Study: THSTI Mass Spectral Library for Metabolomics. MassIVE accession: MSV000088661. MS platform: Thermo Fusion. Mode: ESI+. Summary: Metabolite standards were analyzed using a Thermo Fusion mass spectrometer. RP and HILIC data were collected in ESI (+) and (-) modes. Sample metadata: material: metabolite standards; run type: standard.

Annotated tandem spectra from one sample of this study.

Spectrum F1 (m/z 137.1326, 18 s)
79.055 / 23 C6H7+ (C4H10 lost)
81.068 / 10
81.071 / 79 C6H9+ (C4H8 lost)
86.994 / 4
90.949 / 23
91.055 / 13
93.071 / 15 C7H9+ (C3H8 lost)
95.087 / 100 C7H11+ (C3H6 lost)
-> The ion is C10H17+.

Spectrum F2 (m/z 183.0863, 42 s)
81.034 / 24 C5H5O+ (CH10O5 lost)
83.050 / 100 C5H7O+ (CH8O5 lost)
85.029 / 89 C4H5O2+ (C2H10O4 lost)
87.045 / 27 C4H7O2+ (C2H8O4 lost)
99.045 / 34 C5H7O2+ (CH8O4 lost)
103.040 / 12 C4H7O3+ (C2H8O3 lost)
105.034 / 13
111.045 / 29 C6H7O2+ (H8O4 lost)
-> The ion is C6H15O6+. Likely class: Organooxygen compounds.

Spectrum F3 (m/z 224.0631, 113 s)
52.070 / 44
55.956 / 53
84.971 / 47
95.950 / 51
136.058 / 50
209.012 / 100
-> No confident match or formula.
